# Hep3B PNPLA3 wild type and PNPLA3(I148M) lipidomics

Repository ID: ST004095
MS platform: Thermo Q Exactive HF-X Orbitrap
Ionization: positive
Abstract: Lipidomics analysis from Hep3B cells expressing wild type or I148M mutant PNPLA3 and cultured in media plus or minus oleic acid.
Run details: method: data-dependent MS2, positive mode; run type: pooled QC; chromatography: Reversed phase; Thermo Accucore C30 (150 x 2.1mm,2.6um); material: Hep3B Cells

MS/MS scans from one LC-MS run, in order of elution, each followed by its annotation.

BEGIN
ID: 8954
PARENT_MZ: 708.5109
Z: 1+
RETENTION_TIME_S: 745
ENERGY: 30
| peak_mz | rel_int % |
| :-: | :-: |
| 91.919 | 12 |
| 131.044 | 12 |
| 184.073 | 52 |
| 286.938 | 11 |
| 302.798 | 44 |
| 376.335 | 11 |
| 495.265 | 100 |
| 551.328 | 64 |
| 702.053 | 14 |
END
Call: Unknown.

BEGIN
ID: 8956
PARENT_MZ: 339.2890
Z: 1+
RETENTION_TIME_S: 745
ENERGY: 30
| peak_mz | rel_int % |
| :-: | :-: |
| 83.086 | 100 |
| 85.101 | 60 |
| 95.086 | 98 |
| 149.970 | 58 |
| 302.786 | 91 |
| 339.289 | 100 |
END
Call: Ion formula C21H39O3+; adduct and structure open. May be an in-source fragment.
Fragment ions: 339.289 C21H39O3+ (precursor); 95.086 C7H11+; 85.101 C6H13+; 83.086 C6H11+

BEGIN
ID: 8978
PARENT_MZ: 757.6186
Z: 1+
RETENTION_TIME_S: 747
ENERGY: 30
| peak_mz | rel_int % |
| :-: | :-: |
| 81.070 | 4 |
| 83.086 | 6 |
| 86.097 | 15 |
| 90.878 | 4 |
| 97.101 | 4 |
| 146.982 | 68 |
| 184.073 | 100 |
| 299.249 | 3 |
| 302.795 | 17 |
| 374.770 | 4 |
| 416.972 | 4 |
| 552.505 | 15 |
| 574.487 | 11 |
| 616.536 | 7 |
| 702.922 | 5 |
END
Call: Lipid SM 38:2;O2 (C43H85N2O6P, [M+H]+); chains and positions are not fixed.
Fragment ions: 184.073 C5H15NO4P+; 97.101 C7H13+; 86.097 C5H12N+; 83.086 C6H11+; 81.070 C6H9+

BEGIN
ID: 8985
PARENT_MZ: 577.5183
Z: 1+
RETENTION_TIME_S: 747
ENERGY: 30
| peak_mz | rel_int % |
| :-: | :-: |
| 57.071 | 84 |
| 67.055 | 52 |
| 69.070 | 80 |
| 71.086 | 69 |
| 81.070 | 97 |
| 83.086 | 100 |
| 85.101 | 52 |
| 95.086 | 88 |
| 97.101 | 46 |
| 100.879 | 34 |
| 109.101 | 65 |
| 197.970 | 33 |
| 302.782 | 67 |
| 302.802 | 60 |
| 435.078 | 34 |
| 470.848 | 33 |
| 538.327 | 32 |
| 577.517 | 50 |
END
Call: Best ion formula, uncertain: C37H69O4+.
Fragment ions: 577.517 C37H69O4+ (precursor); 109.101 C8H13+; 97.101 C7H13+; 95.086 C7H11+; 85.101 C6H13+; 83.086 C6H11+; 81.070 C6H9+; 71.086 C5H11+; 69.070 C5H9+; 67.055 C5H7+; 57.071 C4H9+

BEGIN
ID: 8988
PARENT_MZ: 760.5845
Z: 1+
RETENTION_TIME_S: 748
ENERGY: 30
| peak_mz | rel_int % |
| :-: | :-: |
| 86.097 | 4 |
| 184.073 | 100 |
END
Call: C42H83NO8P+; most likely C42H82NO8P as [M+H]+. No structure assigned.
Fragment ions: 184.073 C5H15NO4P+; 86.097 C5H12N+

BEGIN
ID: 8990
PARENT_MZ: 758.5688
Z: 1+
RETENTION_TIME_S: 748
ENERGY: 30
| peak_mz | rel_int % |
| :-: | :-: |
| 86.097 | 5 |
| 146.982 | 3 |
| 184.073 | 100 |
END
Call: Lipid PC 34:2 (C42H80NO8P, [M+H]+); chains and positions are not fixed.
Fragment ions: 184.073 C5H15NO4P+; 86.097 C5H12N+

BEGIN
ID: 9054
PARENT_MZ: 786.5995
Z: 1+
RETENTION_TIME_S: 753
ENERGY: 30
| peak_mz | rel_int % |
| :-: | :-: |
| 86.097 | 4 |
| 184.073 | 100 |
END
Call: Ion formula C44H85NO8P+; adduct and structure open. Class: Glycerophospholipids.
Fragment ions: 184.073 C5H15NO4P+; 86.097 C5H12N+

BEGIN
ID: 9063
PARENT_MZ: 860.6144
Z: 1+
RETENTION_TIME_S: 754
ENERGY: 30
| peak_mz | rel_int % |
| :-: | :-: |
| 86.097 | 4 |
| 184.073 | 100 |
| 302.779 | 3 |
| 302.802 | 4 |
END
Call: PC 42:7, C50H86NO8P, [M+H]+; phosphatidylcholine by its class-specific fragments.
Fragment ions: 184.073 C5H15NO4P+

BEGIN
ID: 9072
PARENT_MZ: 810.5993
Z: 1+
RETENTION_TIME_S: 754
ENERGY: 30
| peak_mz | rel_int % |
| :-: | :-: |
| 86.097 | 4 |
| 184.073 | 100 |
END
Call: C46H85NO8P+; most likely C46H84NO8P as [M+H]+. No structure assigned. Class: Glycerophospholipids.
Fragment ions: 184.073 C5H15NO4P+

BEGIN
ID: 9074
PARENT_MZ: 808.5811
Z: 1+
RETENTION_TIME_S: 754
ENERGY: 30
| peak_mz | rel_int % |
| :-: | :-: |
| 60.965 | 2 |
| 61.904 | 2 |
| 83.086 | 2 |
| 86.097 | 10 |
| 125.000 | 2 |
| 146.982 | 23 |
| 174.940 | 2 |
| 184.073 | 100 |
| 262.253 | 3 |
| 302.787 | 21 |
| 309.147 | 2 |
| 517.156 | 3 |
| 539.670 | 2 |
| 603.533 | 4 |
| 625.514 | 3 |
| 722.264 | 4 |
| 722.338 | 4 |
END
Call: Ion formula C44H84NNaO8P+; adduct and structure open. Class: Glycerophospholipids. Another ion of the same compound would help confirm this.
Fragment ions: 603.533 C37H72NaO4+; 146.982 C2H5NaO4P+; 86.097 C5H12N+

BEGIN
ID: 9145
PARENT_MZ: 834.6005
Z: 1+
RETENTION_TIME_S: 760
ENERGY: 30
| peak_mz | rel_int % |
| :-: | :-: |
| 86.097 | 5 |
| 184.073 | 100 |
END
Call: C48H85NO8P+; most likely C48H84NO8P as [M+H]+. No structure assigned. Class: Glycerophospholipids.
Fragment ions: 184.073 C5H15NO4P+; 86.097 C5H12N+

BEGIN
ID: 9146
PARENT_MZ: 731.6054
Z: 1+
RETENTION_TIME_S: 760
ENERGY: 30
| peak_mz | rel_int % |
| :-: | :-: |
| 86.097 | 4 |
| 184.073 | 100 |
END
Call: Level 3: SM 36:1;O2 | C41H83N2O6P | [M+H]+.
Fragment ions: 184.073 C5H15NO4P+

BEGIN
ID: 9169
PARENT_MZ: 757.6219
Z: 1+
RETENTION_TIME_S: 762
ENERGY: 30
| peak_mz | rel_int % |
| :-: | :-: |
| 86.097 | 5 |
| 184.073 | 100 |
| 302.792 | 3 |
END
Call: Lipid: SM 38:2;O2 (C43H85N2O6P, [M+H]+).
Fragment ions: 184.073 C5H15NO4P+; 86.097 C5H12N+

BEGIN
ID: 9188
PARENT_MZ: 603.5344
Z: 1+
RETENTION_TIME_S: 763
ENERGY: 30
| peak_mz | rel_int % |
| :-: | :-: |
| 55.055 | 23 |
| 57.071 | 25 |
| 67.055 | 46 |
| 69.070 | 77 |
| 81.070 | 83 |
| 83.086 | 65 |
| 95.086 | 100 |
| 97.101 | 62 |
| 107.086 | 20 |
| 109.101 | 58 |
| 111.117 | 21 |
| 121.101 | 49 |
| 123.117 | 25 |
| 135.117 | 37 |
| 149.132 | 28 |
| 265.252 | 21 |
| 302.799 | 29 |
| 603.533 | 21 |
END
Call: C39H71O4+; most likely C39H72O5 as [M+H-H2O]+. No structure assigned. Class: Glycerolipids.
Fragment ions: 603.533 C39H71O4+ (precursor); 265.252 C18H33O+; 149.132 C11H17+; 135.117 C10H15+; 123.117 C9H15+; 121.101 C9H13+; 111.117 C8H15+; 109.101 C8H13+; 107.086 C8H11+; 97.101 C7H13+; 95.086 C7H11+; 83.086 C6H11+; 81.070 C6H9+; 69.070 C5H9+; 67.055 C5H7+; 57.071 C4H9+; 55.055 C4H7+

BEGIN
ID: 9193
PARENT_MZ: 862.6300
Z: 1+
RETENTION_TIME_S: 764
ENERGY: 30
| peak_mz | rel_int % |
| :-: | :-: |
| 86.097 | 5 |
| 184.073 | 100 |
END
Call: Lipid: PC 42:6 (C50H88NO8P, [M+H]+). Sum composition; the individual chains are not resolved.
Fragment ions: 184.073 C5H15NO4P+; 86.097 C5H12N+

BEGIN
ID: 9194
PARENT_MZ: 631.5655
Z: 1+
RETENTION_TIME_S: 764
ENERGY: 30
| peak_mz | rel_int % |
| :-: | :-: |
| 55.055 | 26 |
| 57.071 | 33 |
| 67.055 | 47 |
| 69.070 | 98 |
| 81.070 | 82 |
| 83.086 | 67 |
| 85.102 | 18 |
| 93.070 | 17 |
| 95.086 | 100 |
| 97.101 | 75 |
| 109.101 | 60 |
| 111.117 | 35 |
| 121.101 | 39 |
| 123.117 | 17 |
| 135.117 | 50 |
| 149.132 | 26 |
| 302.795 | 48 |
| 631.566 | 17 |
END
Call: Best ion formula, uncertain: C41H75O4+.
Fragment ions: 631.566 C41H75O4+ (precursor); 149.132 C11H17+; 135.117 C10H15+; 123.117 C9H15+; 121.101 C9H13+; 111.117 C8H15+; 109.101 C8H13+; 97.101 C7H13+; 95.086 C7H11+; 93.070 C7H9+; 85.102 C6H13+; 83.086 C6H11+; 81.070 C6H9+; 69.070 C5H9+; 67.055 C5H7+; 57.071 C4H9+; 55.055 C4H7+

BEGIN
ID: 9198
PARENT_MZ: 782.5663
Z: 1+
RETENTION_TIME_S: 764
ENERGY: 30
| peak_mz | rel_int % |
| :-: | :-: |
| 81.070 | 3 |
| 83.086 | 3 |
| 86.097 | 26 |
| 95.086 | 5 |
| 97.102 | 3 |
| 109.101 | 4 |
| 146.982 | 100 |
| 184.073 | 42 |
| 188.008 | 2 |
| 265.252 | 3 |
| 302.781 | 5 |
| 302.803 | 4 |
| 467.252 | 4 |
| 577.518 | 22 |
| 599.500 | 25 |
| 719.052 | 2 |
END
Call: Lipid PC 34:1 (C42H82NO8P, [M+Na]+); chains and positions are not fixed.
Fragment ions: 577.518 C35H70NaO4+; 146.982 C2H5NaO4P+; 95.086 C7H11+; 86.097 C5H12N+

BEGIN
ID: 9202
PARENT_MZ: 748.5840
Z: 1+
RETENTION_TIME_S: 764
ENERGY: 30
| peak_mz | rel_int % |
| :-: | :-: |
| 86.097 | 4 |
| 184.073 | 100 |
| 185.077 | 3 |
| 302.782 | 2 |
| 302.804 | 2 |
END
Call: [M+H]+ of PC 33:0, C41H82NO8P (rule-based lipid annotation).
Fragment ions: 184.073 C5H15NO4P+; 86.097 C5H12N+

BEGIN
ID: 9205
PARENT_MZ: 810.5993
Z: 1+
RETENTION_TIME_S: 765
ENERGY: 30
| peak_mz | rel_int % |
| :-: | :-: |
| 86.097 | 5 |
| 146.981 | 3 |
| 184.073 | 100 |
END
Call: C46H85NO8P+; most likely C46H84NO8P as [M+H]+. No structure assigned. Class: Glycerophospholipids.
Fragment ions: 184.073 C5H15NO4P+; 86.097 C5H12N+

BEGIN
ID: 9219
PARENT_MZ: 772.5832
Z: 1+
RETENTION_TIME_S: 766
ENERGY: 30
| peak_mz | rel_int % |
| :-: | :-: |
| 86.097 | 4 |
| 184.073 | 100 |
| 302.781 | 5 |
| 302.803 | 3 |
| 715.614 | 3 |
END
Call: Ion formula C43H83NO8P+; adduct and structure open. Class: Glycerophospholipids.
Fragment ions: 184.073 C5H15NO4P+; 86.097 C5H12N+

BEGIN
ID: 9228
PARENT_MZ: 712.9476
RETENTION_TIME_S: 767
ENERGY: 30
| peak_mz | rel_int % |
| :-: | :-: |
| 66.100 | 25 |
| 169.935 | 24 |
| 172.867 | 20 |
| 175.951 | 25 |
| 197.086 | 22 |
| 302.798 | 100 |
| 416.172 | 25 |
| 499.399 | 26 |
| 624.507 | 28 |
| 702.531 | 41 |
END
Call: No annotation.

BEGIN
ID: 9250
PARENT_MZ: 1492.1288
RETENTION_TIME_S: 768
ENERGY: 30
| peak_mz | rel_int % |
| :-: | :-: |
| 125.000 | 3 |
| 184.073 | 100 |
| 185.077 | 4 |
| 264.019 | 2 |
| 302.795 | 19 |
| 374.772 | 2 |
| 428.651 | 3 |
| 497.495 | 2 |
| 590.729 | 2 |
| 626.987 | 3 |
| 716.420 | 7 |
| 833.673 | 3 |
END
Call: Not annotated.

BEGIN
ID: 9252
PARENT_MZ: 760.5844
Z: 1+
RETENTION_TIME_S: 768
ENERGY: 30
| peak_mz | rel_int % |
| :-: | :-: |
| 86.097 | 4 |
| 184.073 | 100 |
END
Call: C42H83NO8P+; most likely C42H82NO8P as [M+H]+. No structure assigned. Class: Glycerophospholipids.
Fragment ions: 184.073 C5H15NO4P+

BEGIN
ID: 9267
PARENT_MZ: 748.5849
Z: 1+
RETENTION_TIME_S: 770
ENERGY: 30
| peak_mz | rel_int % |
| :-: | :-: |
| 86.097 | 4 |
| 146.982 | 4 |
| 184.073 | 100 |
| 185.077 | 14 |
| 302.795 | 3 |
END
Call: C41H83NO8P+; most likely C41H82NO8P as [M+H]+. No structure assigned.
Fragment ions: 184.073 C5H15NO4P+

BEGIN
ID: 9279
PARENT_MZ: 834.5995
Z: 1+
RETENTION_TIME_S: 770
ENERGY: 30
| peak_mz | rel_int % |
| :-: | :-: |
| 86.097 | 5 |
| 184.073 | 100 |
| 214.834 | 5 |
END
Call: PC 40:6, C48H84NO8P, [M+H]+; phosphatidylcholine by its class-specific fragments. Sum composition; the individual chains are not resolved.
Fragment ions: 184.073 C5H15NO4P+; 86.097 C5H12N+

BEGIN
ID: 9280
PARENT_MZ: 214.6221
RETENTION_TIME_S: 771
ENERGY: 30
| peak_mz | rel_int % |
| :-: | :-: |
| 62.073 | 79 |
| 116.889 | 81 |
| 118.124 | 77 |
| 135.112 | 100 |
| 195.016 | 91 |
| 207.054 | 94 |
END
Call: No annotation.

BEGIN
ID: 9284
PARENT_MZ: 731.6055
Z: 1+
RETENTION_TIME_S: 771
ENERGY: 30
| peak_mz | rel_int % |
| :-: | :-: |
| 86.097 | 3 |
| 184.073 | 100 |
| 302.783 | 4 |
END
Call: SM 36:1;O2, C41H83N2O6P, [M+H]+; sphingomyelin by its class-specific fragments.
Fragment ions: 184.073 C5H15NO4P+

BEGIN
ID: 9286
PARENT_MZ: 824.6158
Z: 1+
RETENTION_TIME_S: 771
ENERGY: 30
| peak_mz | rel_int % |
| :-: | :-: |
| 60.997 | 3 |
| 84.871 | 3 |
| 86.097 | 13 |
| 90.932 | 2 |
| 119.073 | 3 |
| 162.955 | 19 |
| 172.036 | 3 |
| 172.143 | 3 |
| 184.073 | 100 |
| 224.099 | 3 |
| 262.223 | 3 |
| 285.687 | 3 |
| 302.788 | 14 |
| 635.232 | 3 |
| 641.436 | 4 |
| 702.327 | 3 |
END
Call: Formula only (level 4): ion C47H87NO8P+; adduct uncertain.
Fragment ions: 184.073 C5H15NO4P+; 86.097 C5H12N+

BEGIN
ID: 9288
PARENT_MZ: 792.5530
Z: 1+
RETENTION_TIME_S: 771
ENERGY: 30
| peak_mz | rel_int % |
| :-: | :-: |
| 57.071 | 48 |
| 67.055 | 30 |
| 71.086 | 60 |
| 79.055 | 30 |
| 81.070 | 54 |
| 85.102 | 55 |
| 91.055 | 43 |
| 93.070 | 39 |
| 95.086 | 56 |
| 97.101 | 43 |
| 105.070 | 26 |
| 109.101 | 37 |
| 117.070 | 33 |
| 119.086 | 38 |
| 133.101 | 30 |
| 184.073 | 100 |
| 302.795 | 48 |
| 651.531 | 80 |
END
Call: Ion formula C45H79NO8P+; adduct and structure open.
Fragment ions: 184.073 C5H15NO4P+; 133.101 C10H13+; 119.086 C9H11+; 117.070 C9H9+; 109.101 C8H13+; 105.070 C8H9+; 97.101 C7H13+; 95.086 C7H11+; 93.070 C7H9+; 91.055 C7H7+; 85.102 C6H13+; 81.070 C6H9+; 79.055 C6H7+; 71.086 C5H11+; 67.055 C5H7+; 57.071 C4H9+
